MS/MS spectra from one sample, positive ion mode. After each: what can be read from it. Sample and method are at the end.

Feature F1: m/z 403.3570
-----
43.0545 (I=6) "C3H7+"
55.0546 (I=8) "C4H7+"
57.0699 (I=15) "C4H9+"
69.0695 (I=10) "C5H9+"
71.0855 (I=6) "C5H11+"
81.0696 (I=9) "C6H9+"
83.0856 (I=7) "C6H11+"
93.0702 (I=9) "C7H9+"
97.1004 (I=6) "C7H13+"
109.1004 (I=7) "C8H13+"
119.0849 (I=6) "C9H11+"
121.1009 (I=8) "C9H13+"
163.1470 (I=8) "C12H19+"
221.1517 (I=5)
261.2564 (I=7) "C19H33+"
319.2637 (I=9) "C21H35O2+"
333.2792 (I=11) "C22H37O2+"
403.3561 (I=100) "precursor"
-----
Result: Ion formula C27H47O2+; adduct and structure open.

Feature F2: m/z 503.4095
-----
69.0699 (I=7) "C5H9+"
81.0700 (I=5) "C6H9+"
83.0862 (I=5) "C6H11+"
95.0849 (I=5) "C7H11+"
97.1008 (I=5) "C7H13+"
123.1154 (I=4)
135.1147 (I=5)
161.1327 (I=4) "C12H17+"
177.1611 (I=4)
223.1686 (I=10) "C14H23O2+"
249.1834 (I=4) "C16H25O2+"
259.2056 (I=4) "C18H27O+"
355.2655 (I=4)
391.2747 (I=6)
467.3873 (I=15) "C32H51O2+"
468.3893 (I=5)
485.3999 (I=11)
503.4085 (I=100) "precursor"
-----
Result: Ion formula C32H55O4+; adduct and structure open.

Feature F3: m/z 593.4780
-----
81.0701 (I=23) "C6H9+"
95.0861 (I=21) "C7H11+"
123.1166 (I=16) "C9H15+"
185.1172 (I=16) "C10H17O3+"
277.2148 (I=16) "C18H29O2+"
279.2312 (I=74) "C18H31O2+"
280.2346 (I=14)
295.2250 (I=16) "C18H31O3+"
389.3411 (I=29) "C26H45O2+"
403.3589 (I=32)
435.3459 (I=18) "C27H47O4+"
461.3622 (I=16) "C29H49O4+"
463.3770 (I=14) "C29H51O4+"
539.4432 (I=26) "C36H59O3+"
557.4561 (I=100) "C36H61O4+"
558.4604 (I=15)
575.4650 (I=100) "C36H63O5+"
576.4694 (I=14)
-----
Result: Ion formula C36H65O6+; adduct and structure open.

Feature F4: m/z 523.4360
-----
55.0542 (I=14) "C4H7+"
57.0698 (I=11) "C4H9+"
69.0697 (I=11) "C5H9+"
83.0491 (I=15) "C5H7O+"
95.0856 (I=13) "C7H11+"
97.1010 (I=21) "C7H13+"
101.0595 (I=57) "C5H9O2+"
111.0438 (I=100) "C6H7O2+"
111.1165 (I=9) "C8H15+"
129.0542 (I=73) "C6H9O3+"
225.1847 (I=10) "C14H25O2+"
263.2360 (I=9) "C18H31O+"
359.3649 (I=9) "C26H47+"
377.3757 (I=21) "C26H49O+"
469.4064 (I=11)
487.4124 (I=9) "C32H55O3+"
505.4230 (I=27) "C32H57O4+"
523.4326 (I=20) "precursor"
-----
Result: Best ion formula, uncertain: C32H59O5+.

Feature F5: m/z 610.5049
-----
97.1014 (I=8) "C7H13+"
137.1320 (I=10) "C10H17+"
139.1119 (I=11) "C9H15O+"
171.1017 (I=9) "C9H15O3+"
185.1168 (I=22) "C10H17O3+"
209.1530 (I=8) "C13H21O2+"
265.2136 (I=8)
279.2305 (I=68) "C18H31O2+"
293.2451 (I=34)
295.2241 (I=8)
305.2471 (I=9) "C20H33O2+"
389.3396 (I=11) "C26H45O2+"
403.3541 (I=29)
435.3451 (I=34) "C27H47O4+"
557.4556 (I=52) "C36H61O4+"
558.4630 (I=8)
575.4642 (I=100) "C36H63O5+"
576.4711 (I=12) "C36H64O5+•"
-----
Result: Likely formula C36H64O6 ([M+NH4]+, ion C36H68NO6+).

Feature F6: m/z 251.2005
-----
55.0545 (I=10) "C4H7+"
67.0540 (I=98) "C5H7+"
69.0696 (I=16) "C5H9+"
79.0540 (I=20) "C6H7+"
81.0696 (I=100) "C6H9+"
93.0696 (I=17) "C7H9+"
95.0854 (I=49) "C7H11+"
97.1007 (I=4) "C7H13+"
105.0694 (I=5) "C8H9+"
107.0855 (I=15) "C8H11+"
109.1008 (I=17) "C8H13+"
121.1009 (I=22) "C9H13+"
123.1168 (I=5) "C9H15+"
131.0852 (I=10) "C10H11+"
135.0786 (I=6)
135.1158 (I=18) "C10H15+"
137.1326 (I=5) "C10H17+"
163.1113 (I=11) "C11H15O+"
-----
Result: Ion formula C16H27O2+; adduct and structure open. Class: Fatty Acyls.

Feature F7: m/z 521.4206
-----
55.0545 (I=19) "C4H7+"
57.0704 (I=15) "C4H9+"
69.0708 (I=10)
71.0864 (I=10)
83.0856 (I=13) "C6H11+"
97.1009 (I=24) "C7H13+"
101.0598 (I=64) "C5H9O2+"
111.0440 (I=100) "C6H7O2+"
111.1170 (I=14) "C8H15+"
121.1006 (I=12) "C9H13+"
129.0539 (I=47) "C6H9O3+"
184.0733 (I=13) "C9H12O4+•"
263.2349 (I=14)
375.3611 (I=18) "C26H47O+"
467.3878 (I=14) "C32H51O2+"
485.3967 (I=17) "C32H53O3+"
503.4081 (I=31) "C32H55O4+"
521.4148 (I=40) "precursor"
-----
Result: Precursor ion composition C32H57O5+; no structure assigned.

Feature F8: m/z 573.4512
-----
81.0698 (I=12) "C6H9+"
95.0866 (I=7)
99.0808 (I=4) "C6H11O+"
109.1002 (I=6) "C8H13+"
123.1166 (I=7) "C9H15+"
151.1468 (I=4) "C11H19+"
171.1006 (I=13) "C9H15O3+"
209.1521 (I=6)
279.2300 (I=18) "C18H31O2+"
317.2451 (I=5)
331.2639 (I=4)
385.3451 (I=12) "C27H45O+"
431.3123 (I=7)
519.4167 (I=10) "C36H55O2+"
537.4287 (I=14) "C36H57O3+"
555.4383 (I=43) "C36H59O4+"
556.4444 (I=5)
573.4481 (I=100) "precursor"
-----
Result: Ion formula C36H61O5+; adduct and structure open.

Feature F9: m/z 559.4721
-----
69.0698 (I=3) "C5H9+"
81.0687 (I=5)
95.0855 (I=74) "C7H11+"
97.1009 (I=5) "C7H13+"
121.1012 (I=11) "C9H13+"
135.1162 (I=4) "C10H15+"
149.1305 (I=3)
221.2217 (I=3)
249.1839 (I=3) "C16H25O2+"
263.1985 (I=4)
277.2155 (I=7) "C18H29O2+"
321.2796 (I=4)
433.3664 (I=3) "C28H49O3+"
449.3592 (I=6)
463.3768 (I=6) "C29H51O4+"
523.4486 (I=8) "C36H59O2+"
541.4608 (I=12) "C36H61O3+"
559.4694 (I=100) "precursor"
-----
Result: Best ion formula, uncertain: C36H63O4+.

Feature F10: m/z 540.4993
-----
60.0811 (I=4) "C3H10N+"
71.0854 (I=1)
85.0283 (I=21) "C4H5O2+"
261.1447 (I=1)
481.4244 (I=5) "C30H57O4+"
487.4126 (I=1)
505.4230 (I=1)
523.4340 (I=1)
540.4977 (I=100) "precursor"
-----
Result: CAR 26:0, C33H65NO4, [M+H]+; acylcarnitine by its class-specific fragments. Branching and the place of the chain on the backbone are not determined.

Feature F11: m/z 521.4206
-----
71.0851 (I=12) "C5H11+"
81.0693 (I=9) "C6H9+"
83.0866 (I=21)
95.0866 (I=15)
97.1002 (I=10) "C7H13+"
101.0596 (I=13) "C5H9O2+"
111.0443 (I=19) "C6H7O2+"
111.1176 (I=11)
184.0712 (I=16)
237.1846 (I=10) "C15H25O2+"
279.2316 (I=13) "C18H31O2+"
391.3558 (I=100) "C26H47O2+"
461.3974 (I=11) "C30H53O3+"
467.3888 (I=19) "C32H51O2+"
485.3989 (I=21) "C32H53O3+"
503.4097 (I=78) "C32H55O4+"
504.4084 (I=12)
521.4171 (I=30) "precursor"
-----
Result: Formula only (level 4): ion C32H57O5+; adduct uncertain.

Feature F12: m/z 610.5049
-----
81.0697 (I=11) "C6H9+"
95.0859 (I=12) "C7H11+"
137.1318 (I=13) "C10H17+"
165.0898 (I=14) "C10H13O2+"
185.1165 (I=32) "C10H17O3+"
277.2138 (I=12)
279.2309 (I=74) "C18H31O2+"
389.3398 (I=41) "C26H45O2+"
391.3582 (I=10)
401.3385 (I=11)
403.3571 (I=13) "C27H47O2+"
435.3456 (I=37) "C27H47O4+"
521.4359 (I=12) "C36H57O2+"
539.4438 (I=14) "C36H59O3+"
557.4545 (I=100) "C36H61O4+"
558.4627 (I=11) "C36H62O4+•"
575.4651 (I=96) "C36H63O5+"
576.4671 (I=17)
-----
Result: Likely formula C36H64O6 ([M+NH4]+, ion C36H68NO6+).

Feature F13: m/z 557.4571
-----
67.0547 (I=2) "C5H7+"
81.0700 (I=4) "C6H9+"
83.0860 (I=2) "C6H11+"
93.0696 (I=2) "C7H9+"
95.0856 (I=20) "C7H11+"
109.1009 (I=4) "C8H13+"
119.0850 (I=2) "C9H11+"
121.1002 (I=6) "C9H13+"
231.2095 (I=3) "C17H27+"
277.2166 (I=2) "C18H29O2+"
279.2323 (I=2) "C18H31O2+"
433.3303 (I=3) "C27H45O4+"
449.3613 (I=6) "C28H49O4+"
461.3633 (I=4) "C29H49O4+"
463.3770 (I=5) "C29H51O4+"
521.4344 (I=5) "C36H57O2+"
539.4441 (I=9) "C36H59O3+"
557.4555 (I=100) "precursor"
-----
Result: Best ion formula, uncertain: C36H61O4+.

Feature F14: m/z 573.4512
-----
81.0698 (I=4) "C6H9+"
83.0860 (I=5) "C6H11+"
95.0863 (I=4) "C7H11+"
121.0999 (I=3) "C9H13+"
159.1152 (I=3)
161.1320 (I=3) "C12H17+"
279.2298 (I=6)
291.2309 (I=4) "C19H31O2+"
317.2441 (I=6)
329.2390 (I=3)
385.3472 (I=4) "C27H45O+"
387.3233 (I=3) "C26H43O2+"
457.3654 (I=5) "C30H49O3+"
459.3419 (I=5)
537.4302 (I=6) "C36H57O3+"
555.4388 (I=37) "C36H59O4+"
556.4412 (I=6)
573.4475 (I=100) "precursor"
-----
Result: Ion formula C36H61O5+; adduct and structure open.

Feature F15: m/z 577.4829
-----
69.0699 (I=6) "C5H9+"
81.0701 (I=7) "C6H9+"
83.0851 (I=6) "C6H11+"
95.0845 (I=5) "C7H11+"
97.1003 (I=11) "C7H13+"
111.1157 (I=6) "C8H15+"
121.1005 (I=4) "C9H13+"
123.1162 (I=7) "C9H15+"
147.1163 (I=20) "C11H15+"
165.1265 (I=25) "C11H17O+"
183.1365 (I=6)
211.1296 (I=4)
245.2245 (I=8)
263.2349 (I=7)
279.2310 (I=12) "C18H31O2+"
541.4614 (I=5) "C36H61O3+"
559.4700 (I=17) "C36H63O4+"
577.4811 (I=100) "precursor"
-----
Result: Best ion formula, uncertain: C36H65O5+.

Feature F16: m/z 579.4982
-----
57.0707 (I=10) "C4H9+"
81.0698 (I=10) "C6H9+"
83.0856 (I=16) "C6H11+"
95.0856 (I=14) "C7H11+"
97.1013 (I=19) "C7H13+"
111.1167 (I=13) "C8H15+"
139.1108 (I=9) "C9H15O+"
164.9193 (I=12)
171.1007 (I=12) "C9H15O3+"
185.1160 (I=26) "C10H17O3+"
263.2353 (I=16) "C18H31O+"
279.2314 (I=13) "C18H31O2+"
281.2424 (I=9)
401.3399 (I=11)
543.4716 (I=24)
561.4851 (I=100) "C36H65O4+"
562.4883 (I=14)
579.4964 (I=78) "precursor"
-----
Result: Best ion formula, uncertain: C36H67O5+.

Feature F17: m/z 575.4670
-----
81.0706 (I=16) "C6H9+"
95.0854 (I=15) "C7H11+"
109.1011 (I=12) "C8H13+"
121.1007 (I=18) "C9H13+"
139.1119 (I=16) "C9H15O+"
171.1010 (I=13) "C9H15O3+"
185.1172 (I=16) "C10H17O3+"
191.1420 (I=8) "C13H19O+"
279.2299 (I=14)
305.2457 (I=10) "C20H33O2+"
319.2599 (I=9)
389.3410 (I=14) "C26H45O2+"
447.3454 (I=16) "C28H47O4+"
461.3616 (I=49) "C29H49O4+"
463.3782 (I=11) "C29H51O4+"
539.4440 (I=22) "C36H59O3+"
557.4544 (I=100) "C36H61O4+"
558.4576 (I=11)
-----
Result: Best ion formula, uncertain: C36H63O5+.

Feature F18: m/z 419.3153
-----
43.0548 (I=14) "C3H7+"
57.0703 (I=57) "C4H9+"
71.0858 (I=100) "C5H11+"
85.1015 (I=59) "C6H13+"
149.0227 (I=46) "C8H5O3+"
-----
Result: Level 2: Bis(3,5,5-trimethylhexyl) phthalate | C26H42O4 | [M+H]+ | CC(CCOC(=O)c1ccccc1C(=O)OCCC(C)CC(C)(C)C)CC(C)(C)C Ambiguous: Maxacalcitol (C=C1C(=CC=C2CCCC3(C)C2CCC3C(C)OCCC(C)(C)O)CC(O)CC1O) fits too.

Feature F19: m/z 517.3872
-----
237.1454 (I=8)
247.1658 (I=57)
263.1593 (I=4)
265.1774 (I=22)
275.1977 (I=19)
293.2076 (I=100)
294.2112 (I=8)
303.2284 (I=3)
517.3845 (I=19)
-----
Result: Unknown.

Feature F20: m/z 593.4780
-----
81.0699 (I=27) "C6H9+"
95.0855 (I=18) "C7H11+"
121.1003 (I=18) "C9H13+"
123.1154 (I=20)
137.1319 (I=24) "C10H17+"
139.1111 (I=19) "C9H15O+"
173.1333 (I=16)
185.1171 (I=60) "C10H17O3+"
277.2136 (I=30)
279.2304 (I=100) "C18H31O2+"
295.2241 (I=22)
389.3410 (I=45) "C26H45O2+"
435.3458 (I=19) "C27H47O4+"
463.3402 (I=14) "C28H47O5+"
539.4442 (I=15) "C36H59O3+"
557.4545 (I=81) "C36H61O4+"
575.4653 (I=53) "C36H63O5+"
576.4685 (I=13)
-----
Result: Ion formula C36H65O6+; adduct and structure open.

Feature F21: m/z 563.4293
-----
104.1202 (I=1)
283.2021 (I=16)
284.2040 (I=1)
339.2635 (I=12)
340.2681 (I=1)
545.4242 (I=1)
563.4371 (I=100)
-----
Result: No annotation.

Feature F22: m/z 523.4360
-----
57.0703 (I=20) "C4H9+"
71.0861 (I=22) "C5H11+"
81.0701 (I=18) "C6H9+"
83.0862 (I=25) "C6H11+"
85.1017 (I=18) "C6H13+"
87.0442 (I=35) "C4H7O2+"
97.1013 (I=29) "C7H13+"
111.1177 (I=19)
115.0387 (I=50) "C5H7O3+"
181.1579 (I=16) "C12H21O+"
184.0722 (I=13) "C9H12O4+•"
223.1689 (I=19) "C14H23O2+"
225.1827 (I=15)
391.3931 (I=18) "C27H51O+"
469.4034 (I=35) "C32H53O2+"
487.4129 (I=40) "C32H55O3+"
505.4226 (I=100) "C32H57O4+"
506.4252 (I=13)
-----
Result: Precursor ion composition C32H59O5+; no structure assigned.

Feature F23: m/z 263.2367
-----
57.0704 (I=17) "C4H9+"
67.0545 (I=24) "C5H7+"
69.0706 (I=24) "C5H9+"
71.0850 (I=22) "C5H11+"
79.0541 (I=34) "C6H7+"
81.0697 (I=73) "C6H9+"
83.0855 (I=24) "C6H11+"
93.0693 (I=54) "C7H9+"
95.0855 (I=100) "C7H11+"
99.0804 (I=17) "C6H11O+"
105.0693 (I=19) "C8H9+"
107.0851 (I=28) "C8H11+"
109.1003 (I=30) "C8H13+"
119.0837 (I=24)
121.1018 (I=25) "C9H13+"
133.1001 (I=23) "C10H13+"
147.1161 (I=27) "C11H15+"
245.2232 (I=36)
-----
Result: Ion formula C18H31O+; adduct and structure open. Class: Fatty Acyls.

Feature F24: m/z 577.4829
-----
69.0699 (I=4) "C5H9+"
81.0697 (I=9) "C6H9+"
83.0853 (I=8) "C6H11+"
95.0860 (I=5) "C7H11+"
97.1009 (I=7) "C7H13+"
105.0701 (I=5) "C8H9+"
121.1003 (I=7) "C9H13+"
123.1166 (I=10) "C9H15+"
139.1127 (I=5)
147.1164 (I=45) "C11H15+"
165.1270 (I=47) "C11H17O+"
183.1367 (I=11) "C11H19O2+"
211.1322 (I=10) "C12H19O3+"
245.2260 (I=4) "C18H29+"
263.2365 (I=7) "C18H31O+"
279.2310 (I=6) "C18H31O2+"
559.4695 (I=11) "C36H63O4+"
577.4816 (I=100) "precursor"
-----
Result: Best ion formula, uncertain: C36H65O5+.

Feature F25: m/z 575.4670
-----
55.0188 (I=6)
69.0701 (I=13) "C5H9+"
81.0703 (I=11) "C6H9+"
95.0860 (I=15) "C7H11+"
104.1061 (I=11)
109.1012 (I=6) "C8H13+"
123.1173 (I=9) "C9H15+"
137.1321 (I=7) "C10H17+"
139.1118 (I=24) "C9H15O+"
147.1163 (I=13) "C11H15+"
165.1274 (I=7) "C11H17O+"
171.0997 (I=9)
279.2300 (I=38) "C18H31O2+"
401.3394 (I=9) "C27H45O2+"
461.3581 (I=6)
516.3131 (I=10)
557.4570 (I=21) "C36H61O4+"
575.4644 (I=100) "precursor"
-----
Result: Best ion formula, uncertain: C36H63O5+.

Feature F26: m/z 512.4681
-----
57.0699 (I=1)
60.0813 (I=7) "C3H10N+"
85.0285 (I=32) "C4H5O2+"
144.1009 (I=1)
453.3935 (I=7) "C28H53O4+"
477.3919 (I=1)
512.4669 (I=100) "precursor"
-----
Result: [M+H]+ of CAR 24:0, C31H61NO4 (rule-based lipid annotation).

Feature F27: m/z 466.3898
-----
71.0853 (I=8) "C5H11+"
81.0706 (I=11) "C6H9+"
83.0855 (I=7) "C6H11+"
95.0839 (I=6)
97.1009 (I=7) "C7H13+"
107.0858 (I=11) "C8H11+"
109.1016 (I=19) "C8H13+"
189.1640 (I=9) "C14H21+"
223.1697 (I=8) "C14H23O2+"
319.2655 (I=7)
387.3294 (I=8)
389.3393 (I=29) "C26H45O2+"
395.3315 (I=12) "C28H43O+"
403.3537 (I=55)
413.3404 (I=100) "C28H45O2+"
414.3420 (I=9)
431.3496 (I=43) "C28H47O3+"
449.3615 (I=12) "C28H49O4+"
-----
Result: Likely formula C28H48O4 ([M+NH4]+, ion C28H52NO4+).

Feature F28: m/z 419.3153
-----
43.0548 (I=12) "C3H7+"
57.0703 (I=47) "C4H9+"
71.0859 (I=100) "C5H11+"
85.1013 (I=49) "C6H13+"
149.0229 (I=42) "C8H5O3+"
167.0318 (I=4)
-----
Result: [M+H]+, C26H42O4, CC(CCOC(=O)c1ccccc1C(=O)OCCC(C)CC(C)(C)C)CC(C)(C)C, Bis(3,5,5-trimethylhexyl) phthalate [level 2] Alternative with the same formula: Maxacalcitol (C=C1C(=CC=C2CCCC3(C)C2CCC3C(C)OCCC(C)(C)O)CC(O)CC1O).

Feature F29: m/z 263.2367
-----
67.0552 (I=79)
69.0691 (I=43) "C5H9+"
81.0706 (I=45) "C6H9+"
93.0700 (I=31) "C7H9+"
95.0859 (I=100) "C7H11+"
99.0805 (I=25) "C6H11O+"
109.1011 (I=53) "C8H13+"
119.0867 (I=18)
123.0819 (I=23)
123.1147 (I=32)
133.1012 (I=94) "C10H13+"
135.1189 (I=18)
147.1160 (I=32) "C11H15+"
157.8830 (I=23)
175.1478 (I=24) "C13H19+"
219.2119 (I=29)
245.2247 (I=24) "C18H29+"
263.2340 (I=34) "precursor"
-----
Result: Ion formula C18H31O+; adduct and structure open.

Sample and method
Organism or sample type: Homo sapiens
Instrument: 6545 Q-TOF LC/MS
Study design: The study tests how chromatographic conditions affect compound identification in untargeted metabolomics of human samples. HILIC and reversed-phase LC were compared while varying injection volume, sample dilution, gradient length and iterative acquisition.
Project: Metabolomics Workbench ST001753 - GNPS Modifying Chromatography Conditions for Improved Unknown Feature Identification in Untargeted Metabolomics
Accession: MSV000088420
